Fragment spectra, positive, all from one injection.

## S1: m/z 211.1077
70.0659:11% [C4H8N+]  86.0972:9% [C5H12N+]  97.0291:5% [C5H5O2+]  147.0921:100% [C9H11N2+]  151.0869:5% [C8H11N2O+]  165.1018:5%  175.0869:14% [C10H11N2O+]  183.1144:5% [C9H15N2O2+]  193.0975:56% [C10H13N2O2+]  211.1086:56% [C10H15N2O3+ (precursor)]
Annotation?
Composition C10H15N2O3+; not identified further. (p = 1.00). It comes off at 5.8 min.

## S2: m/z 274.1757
70.0659:9% [C4H8N+]  86.0971:100% [C5H12N+]  130.0866:10% [C6H12NO2+]  157.1340:64% [C8H17N2O+]  158.1180:12% [C8H16NO2+]  161.0926:17% [C6H13N2O3+]  173.0926:10% [C7H13N2O3+]  185.1290:16% [C9H17N2O2+]  243.0897:67%  244.0949:8%
Best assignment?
Ion C12H24N3O4+, likely [M+H]+ of C12H23N3O4; structure open. (p = 0.98). It comes off at 5.7 min.

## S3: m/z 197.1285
87.0448:4% [C4H7O2+]  96.0451:26% [C5H6NO+]  97.0484:24%  99.0922:2% [C5H11N2+]  111.0923:17% [C6H11N2+]  127.0871:13% [C6H11N2O+]  134.0969:2% [C9H12N+]  155.0820:3% [C7H11N2O2+]  161.1078:2% [C10H13N2+]  197.1292:100% [C10H17N2O2+ (precursor)]
Annotation?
Composition C10H17N2O2+; not identified further. (p = 0.95). It comes off at 5.8 min.

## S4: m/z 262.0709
86.0972:48%  87.1004:32%  96.0451:10% [C5H6NO+]  148.0608:9%  149.0644:7%  198.0554:8% [C12H8NO2+]  200.0710:10% [C12H10NO2+]  244.0613:100% [C13H10NO4+]  244.1202:7%  262.0717:20% [C13H12NO5+ (precursor)]
Identity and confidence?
Ion C13H12NO5+, likely [M+H]+ of C13H11NO5; structure open. (p = 0.95). It comes off at 5.7 min.

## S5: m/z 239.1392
76.0401:87% [C2H6NO2+]  119.0497:36% [C8H7O+]  136.0761:10% [C8H10NO+]  148.0761:10% [C9H10NO+]  176.0710:11% [C10H10NO2+]  192.0660:8%  194.0823:44% [C10H12NO3+]  221.1306:9%  222.0768:24%  239.1410:100% [C12H19N2O3+ (precursor)]
Which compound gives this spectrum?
Best ion formula, uncertain: C12H19N2O3+. (p = 0.72). It comes off at 5.7 min.

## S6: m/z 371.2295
70.0659:43% [C4H8N+]  72.0816:18% [C4H10N+]  86.0973:11% [C5H12N+]  110.0719:10% [C5H8N3+]  171.1496:18% [C9H19N2O+]  173.0927:100% [C7H13N2O3+]  227.1035:11% [C10H15N2O4+]  276.1428:12%  353.1288:9%  353.1809:11%
Annotation?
Ion C17H31N4O5+, likely [M+H]+ of C17H30N4O5; structure open. (p = 0.99). It comes off at 5.7 min.

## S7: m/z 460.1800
70.0659:31% [C4H8N+]  73.0292:17% [C3H5O2+]  166.0867:23% [C9H12NO2+]  178.0866:18% [C10H12NO2+]  244.0971:13% [C14H14NO3+]  264.1234:22% [C14H18NO4+]  292.1187:57% [C15H18NO5+]  310.1295:100% [C15H20NO6+]  442.1710:17%  460.1746:33%
Best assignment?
Ion C20H30NO11+, likely [M+H]+ of C20H29NO11; structure open. Class: Carboxylic acids and derivatives. (p = 0.99). It comes off at 5.7 min.

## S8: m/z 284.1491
86.0609:14% [C4H8NO+]  88.0765:43% [C4H10NO+]  98.0608:62% [C5H8NO+]  130.0868:29% [C6H12NO2+]  137.0603:34% [C8H9O2+]  178.0869:13% [C10H12NO2+]  196.0975:18% [C10H14NO3+]  206.1184:20% [C12H16NO2+]  266.1391:17% [C14H20NO4+]  284.1501:100% [C14H22NO5+ (precursor)]
Identity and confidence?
Ion C14H22NO5+, likely [M+H]+ of C14H21NO5; structure open. (p = 0.86). It comes off at 5.8 min.

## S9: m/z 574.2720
70.0660:79% [C4H8N+]  86.0973:13% [C5H12N+]  110.0719:8% [C5H8N3+]  148.0608:13% [C5H10NO4+]  183.1499:100% [C10H19N2O+]  189.0878:15% [C7H13N2O4+]  211.1448:34% [C11H19N2O2+]  217.0825:31% [C8H13N2O5+]  259.0935:11% [C10H15N2O6+]  298.1772:16% [C14H24N3O4+]
Which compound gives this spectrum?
Ion C24H40N5O11+, likely [M+H]+ of C24H39N5O11; structure open. Class: Polypeptides. (p = 1.00). It comes off at 5.8 min.

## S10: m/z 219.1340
60.0452:100% [C2H6NO+]  86.0972:39% [C5H12N+]  87.0561:4% [C3H7N2O+]  132.1024:89% [C6H14NO2+]  173.1291:49% [C8H17N2O2+]  192.0660:13%  201.1231:7%  202.0519:2%  202.0860:5%  219.1350:11% [C9H19N2O4+ (precursor)]
Annotation?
Serylleucine, C9H18N2O4, [M+H]+, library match (level 2). SMILES OC(=O)C(CC(C)C)NC(=O)C(N)CO Stereochemistry is not determined. Belongs to Carboxylic acids and derivatives. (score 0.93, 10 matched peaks). It comes off at 5.8 min.

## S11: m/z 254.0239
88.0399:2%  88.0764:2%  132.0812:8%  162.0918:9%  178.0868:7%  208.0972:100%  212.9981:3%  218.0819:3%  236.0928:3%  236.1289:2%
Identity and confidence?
No confident match or formula. It comes off at 5.7 min.

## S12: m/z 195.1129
55.0550:1%  57.0343:1%  59.0499:5% [C3H7O+]  73.0654:1%  96.0450:100% [C5H6NO+]  135.0918:2%  149.1078:1%  177.1026:6% [C10H13N2O+]  178.0870:1%  195.1132:92% [C10H15N2O2+ (precursor)]
Which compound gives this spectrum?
Composition C10H15N2O2+; not identified further. (p = 0.99). It comes off at 5.8 min.

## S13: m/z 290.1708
60.0452:8% [C2H6NO+]  86.0972:100% [C5H12N+]  108.0450:16% [C6H6NO+]  123.0446:16% [C7H7O2+]  126.0555:68% [C6H8NO2+]  147.0444:14% [C9H7O2+]  165.0551:32% [C9H9O3+]  173.1291:21% [C8H17N2O2+]  177.0875:38% [C6H13N2O4+]  201.1236:11% [C9H17N2O3+]
Annotation?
Ion C12H24N3O5+, likely [M+H]+ of C12H23N3O5; structure open. (p = 1.00). It comes off at 5.7 min.

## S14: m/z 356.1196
70.0660:46% [C4H8N+]  84.0452:12% [C4H6NO+]  102.0557:19% [C4H8NO2+]  130.0504:13% [C5H8NO3+]  148.0610:30% [C5H10NO4+]  178.0730:29% [C7H8N5O+]  181.0977:53% [C9H13N2O2+]  209.0928:37% [C10H13N2O3+]  224.0784:100% [C8H10N5O3+]  338.1221:7%
Best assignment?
Ion C13H18N5O7+, likely [M+H]+ of C13H17N5O7; structure open. (p = 0.99). It comes off at 5.8 min.
Possible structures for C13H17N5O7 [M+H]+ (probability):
CC(Nc1nc(O)c2ncn(C3OC(CO)C(O)C3O)c2n1)C(=O)O (0.10)
not listed (0.90)

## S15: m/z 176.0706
53.0395:1%  81.0342:100% [C5H5O+]  106.9925:2%  125.0031:1%  158.0033:2%  176.0711:14% [C10H10NO2+ (precursor)]
Best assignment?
Composition C10H10NO2+; not identified further. (p = 1.00). It comes off at 5.8 min.

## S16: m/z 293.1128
84.0452:15% [C4H6NO+]  107.0498:33% [C7H7O+]  136.0762:100% [C8H10NO+]  147.0921:9% [C9H11N2+]  153.0663:9% [C7H9N2O2+]  202.0870:12% [C12H12NO2+]  247.1085:69% [C13H15N2O3+]  275.1039:20% [C14H15N2O4+]  276.1353:15%  293.1154:28% [C14H17N2O5+ (precursor)]
Which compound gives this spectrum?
Ion C14H17N2O5+, likely [M+H]+ of C14H16N2O5; structure open. Class: Carboxylic acids and derivatives. (p = 0.93). It comes off at 5.8 min.
Possible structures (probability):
O=C(O)CCC1NC(=O)C(Cc2ccc(O)cc2)NC1=O as [M+H]+ (in silico) (0.16)
alpha-Glutamyl-Tyrosine, NC(CCC(=O)O)C(=O)NC(Cc1ccc(O)cc1)C(=O)O as [M+H-H2O]+ (0.05)
not listed (0.79)

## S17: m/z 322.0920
70.0659:10% [C4H8N+]  86.0972:5%  124.0398:100% [C6H6NO2+]  137.0602:8% [C8H9O2+]  153.0550:10% [C8H9O3+]  168.0660:5% [C8H10NO3+]  196.0611:5% [C9H10NO4+]  258.1362:6%  304.1211:8%  322.0920:11% [C15H16NO7+ (precursor)]
What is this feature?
Best ion formula, uncertain: C15H16NO7+. (p = 0.84). It comes off at 5.7 min.

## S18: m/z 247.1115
84.0451:2%  86.0972:9% [C5H12N+]  127.0872:3%  136.0762:6% [C8H10NO+]  144.1024:18% [C7H14NO2+]  155.1184:4%  183.1133:100% [C9H15N2O2+]  184.1169:3%  202.0872:3%  247.1093:13% [C10H19N2O3S+ (precursor)]
What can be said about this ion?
Ion C10H19N2O3S+, likely [M+H]+ of C10H18N2O3S; structure open. Class: Carboxylic acids and derivatives. (p = 0.95). It comes off at 5.8 min.

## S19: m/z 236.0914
70.0660:5% [C4H8N+]  81.0343:5% [C5H5O+]  86.0972:2%  163.0395:2% [C9H7O3+]  190.0867:34% [C11H12NO2+]  191.0813:2%  218.0811:6%  218.1173:3%  219.1132:2%  236.0926:100% [C12H14NO4+ (precursor)]
Identity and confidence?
Composition C12H14NO4+; not identified further. (p = 0.99). It comes off at 5.7 min.

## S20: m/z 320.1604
70.0659:6% [C4H8N+]  86.0972:5% [C5H12N+]  111.0446:4% [C6H7O2+]  166.0505:7% [C8H8NO3+]  230.1295:18% [C13H16N3O+]  242.1294:7% [C14H16N3O+]  284.1405:12% [C16H18N3O2+]  302.1042:7%  302.1512:17% [C16H20N3O3+]  320.1614:100% [C16H22N3O4+ (precursor)]
Identity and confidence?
Level 4: C16H22N3O4+. It comes off at 5.7 min.

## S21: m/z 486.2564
70.0659:54% [C4H8N+]  86.0972:20% [C5H12N+]  110.0719:14% [C5H8N3+]  147.0769:36% [C5H11N2O3+]  215.1397:9% [C10H19N2O3+]  227.1029:19% [C10H15N2O4+]  244.1299:100% [C10H18N3O4+]  293.1866:13% [C16H25N2O3+]  373.1721:15%  468.1828:11%
Identity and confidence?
Ion C21H36N5O8+, likely [M+H]+ of C21H35N5O8; structure open. (p = 1.00). It comes off at 5.7 min.

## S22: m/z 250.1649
70.0660:12% [C4H8N+]  81.0343:10% [C5H5O+]  110.0719:7%  160.1126:13% [C11H14N+]  176.0923:8% [C7H14NO4+]  188.1076:29%  232.0995:11%  232.1552:100% [C11H22NO4+]  233.1292:7%  250.1659:10% [C11H24NO5+ (precursor)]
What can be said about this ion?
Ion C11H24NO5+, likely [M+H]+ of C11H23NO5; structure open. Class: Organooxygen compounds. (p = 0.98). It comes off at 5.8 min.

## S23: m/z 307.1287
70.0660:15% [C4H8N+]  86.0973:9% [C5H12N+]  97.0292:9% [C5H5O2+]  178.0853:14%  183.1135:12% [C9H15N2O2+]  261.1246:7% [C14H17N2O3+]  284.0660:7%  289.0871:8%  289.1208:11%  307.1310:100% [C15H19N2O5+ (precursor)]
What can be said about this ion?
Composition C15H19N2O5+; not identified further. (p = 0.96). It comes off at 5.8 min.

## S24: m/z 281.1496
70.0659:2% [C4H8N+]  122.0606:13% [C7H8NO+]  164.1075:2% [C10H14NO+]  221.0927:2% [C11H13N2O3+]  235.1108:3%  235.1446:14% [C13H19N2O2+]  263.1048:3%  263.1396:3% [C14H19N2O3+]  264.1255:4%  281.1501:100% [C14H21N2O4+ (precursor)]
Annotation?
Ion C14H21N2O4+, likely [M+H]+ of C14H20N2O4; structure open. Class: Carboxylic acids and derivatives. (p = 0.97). It comes off at 5.8 min.

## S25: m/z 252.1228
70.0659:8% [C4H8N+]  87.0448:17% [C4H7O2+]  148.0761:16% [C9H10NO+]  166.0867:37% [C9H12NO2+]  182.0817:13% [C9H12NO3+]  206.0819:8% [C11H12NO3+]  216.0663:10%  234.0762:15%  234.1128:19% [C13H16NO3+]  252.1235:100% [C13H18NO4+ (precursor)]
Which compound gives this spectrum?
Composition C13H18NO4+; not identified further. (p = 1.00). It comes off at 5.7 min.

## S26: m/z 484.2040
70.0659:84% [C4H8N+]  84.0451:58% [C4H6NO+]  101.0716:62% [C4H9N2O+]  181.0977:92% [C9H13N2O2+]  201.0875:51% [C8H13N2O4+]  209.0927:85% [C10H13N2O3+]  241.0826:77% [C10H13N2O5+]  258.1090:100% [C10H16N3O5+]  259.0929:69% [C10H15N2O6+]  337.1510:53% [C14H25O9+]
Annotation?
Ion C20H30N5O9+, likely [M+H]+ of C20H29N5O9; structure open. Class: Polypeptides. (p = 0.96). It comes off at 5.7 min.

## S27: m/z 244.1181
70.0659:100% [C4H8N+]  100.0764:38% [C5H10NO+]  112.0763:19% [C6H10NO+]  121.0653:15% [C8H9O+]  196.0973:26% [C10H14NO3+]  198.0918:17%  203.0136:18%  208.0974:29% [C11H14NO3+]  226.1077:40% [C11H16NO4+]  244.1187:72% [C11H18NO5+ (precursor)]
Annotation?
Best ion formula, uncertain: C11H18NO5+. (p = 0.84). It comes off at 5.8 min.

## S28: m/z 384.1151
70.0660:8% [C4H8N+]  116.0713:5% [C5H10NO2+]  140.0712:5% [C7H10NO2+]  158.0817:10% [C7H12NO3+]  213.1243:5%  222.0771:6% [C11H12NO4+]  227.1031:7% [C10H15N2O4+]  229.1348:7%  252.0734:100% [C9H10N5O4+ from *n1cnc2c(NC(CC(=O)O)C(=O)O)ncnc21]  366.1597:5%
What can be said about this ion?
S-N6-succinyladenosine, O=C(O)CC(Nc1ncnc2c1ncn2C1OC(CO)C(O)C1O)C(=O)O; C14H17N5O8, [M+H]+. No standard was run. Class: Purine nucleosides. (p = 0.92). It comes off at 5.8 min.
Possible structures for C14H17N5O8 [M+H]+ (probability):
S-N6-succinyladenosine, O=C(O)CC(Nc1ncnc2c1ncn2C1OC(CO)C(O)C1O)C(=O)O (0.92)
not listed (0.08)

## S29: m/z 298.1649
70.0659:100% [C4H8N+]  72.0816:13% [C4H10N+]  193.0864:61% [C11H13O3+]  211.1446:13%  234.1134:21% [C13H16NO3+]  252.1241:10% [C13H18NO4+]  262.1079:18%  280.1193:23%  280.1547:12% [C15H22NO4+]  298.1685:15% [C15H24NO5+ (precursor)]
Annotation?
Best ion formula, uncertain: C15H24NO5+. (p = 0.82). It comes off at 5.8 min.

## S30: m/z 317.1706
70.0660:35% [C4H8N+]  86.0972:100% [C5H12N+]  97.0291:45% [C5H5O2+]  155.0817:25% [C7H11N2O2+]  173.0927:30% [C7H13N2O3+]  200.1400:35%  210.1132:71% [C11H16NO3+]  239.1032:57% [C11H15N2O4+]  272.1500:37% [C13H22NO5+]  299.1619:34% [C14H23N2O5+]
Which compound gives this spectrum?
Composition C14H25N2O6+; not identified further. (p = 0.99). It comes off at 5.7 min.

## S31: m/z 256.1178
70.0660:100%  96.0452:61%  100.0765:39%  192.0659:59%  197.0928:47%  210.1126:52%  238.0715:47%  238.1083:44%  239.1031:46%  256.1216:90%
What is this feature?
No annotation. It comes off at 5.8 min.

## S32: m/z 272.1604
70.0659:100% [C4H8N+]  72.0816:38% [C4H10N+]  86.0972:36% [C5H12N+]  116.0711:94% [C5H10NO2+]  130.0867:68% [C6H12NO2+]  162.0918:19% [C10H12NO+]  173.0926:95% [C7H13N2O3+]  210.0951:21%  212.9979:17%  255.1348:23% [C12H19N2O4+]
Best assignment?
Ion C12H22N3O4+, likely [M+H]+ of C12H21N3O4; structure open. (p = 0.96). It comes off at 5.7 min.

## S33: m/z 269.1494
112.0763:4% [C6H10NO+]  156.0772:8%  183.0656:5% [C9H11O4+]  183.1132:5% [C9H15N2O2+]  209.1288:5% [C11H17N2O2+]  211.1084:29% [C10H15N2O3+]  233.1293:8% [C13H17N2O2+]  251.1043:5%  251.1398:20% [C13H19N2O3+]  269.1504:100% [C13H21N2O4+ (precursor)]
Best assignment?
Composition C13H21N2O4+; not identified further. (p = 1.00). It comes off at 5.7 min.

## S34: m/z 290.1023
86.0972:29%  108.0450:12% [C6H6NO+]  123.0446:13% [C7H7O2+]  126.0555:44% [C6H8NO2+]  152.0709:13% [C8H10NO2+]  165.0551:21% [C9H9O3+]  166.0503:100% [C8H8NO3+]  167.0581:29% [C8H9NO3+•]  176.0711:17% [C10H10NO2+]  290.1018:49% [C15H16NO5+ (precursor)]
What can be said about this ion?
Composition C15H16NO5+; not identified further. (p = 0.99). It comes off at 5.8 min.

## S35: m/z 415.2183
70.0660:100% [C4H8N+]  86.0972:43% [C5H12N+]  112.0763:39% [C6H10NO+]  140.0711:42% [C7H10NO2+]  144.1024:26% [C7H14NO2+]  173.0927:97% [C7H13N2O3+]  211.1448:42% [C11H19N2O2+]  212.1481:55%  244.1299:34% [C10H18N3O4+]  397.2298:52%
Best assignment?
Ion C18H31N4O7+, likely [M+H]+ of C18H30N4O7; structure open. (p = 0.93). It comes off at 5.8 min.

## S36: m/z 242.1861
84.0815:6% [C5H10N+]  86.0972:27% [C5H12N+]  124.0398:9% [C6H6NO2+]  129.1027:5% [C6H13N2O+]  141.1027:10% [C7H13N2O+]  197.1295:7% [C10H17N2O2+]  197.1650:11% [C11H21N2O+]  224.0923:8%  225.1604:100% [C12H21N2O2+]  242.1869:51% [C12H24N3O2+ (precursor)]
Identity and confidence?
Best ion formula, uncertain: C12H24N3O2+. (p = 0.55). It comes off at 5.8 min.

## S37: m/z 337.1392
70.0659:18% [C4H8N+]  128.0710:100% [C6H10NO2+]  181.0983:9% [C9H13N2O2+]  192.0661:10% [C10H10NO3+]  209.0928:8% [C10H13N2O3+]  273.1534:7%  277.1192:7% [C14H17N2O4+]  297.0674:4%  319.1643:4%  337.1407:32% [C16H21N2O6+ (precursor)]
What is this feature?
Ion C16H21N2O6+, likely [M+H]+ of C16H20N2O6; structure open. Class: Carboxylic acids and derivatives. (p = 0.84). It comes off at 5.8 min.

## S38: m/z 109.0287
51.0237:1%  53.0394:60% [C4H5+]  53.0601:1%  81.0342:100% [C5H5O+]  81.0734:1%  82.0376:1%  109.0290:32% [C6H5O2+ (precursor)]
What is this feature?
Composition C6H5O2+; not identified further. May be an in-source fragment. (p = 1.00). It comes off at 5.8 min.

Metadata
Source given for the study: cereal vinegar sediment (food)
Mass spectrometer: Q Exactive HF-X
This injection: material: cereal vinegar sediment; extract: 80% methanol; method: positive mode, HSS T3, Q Exactive HF-X
Data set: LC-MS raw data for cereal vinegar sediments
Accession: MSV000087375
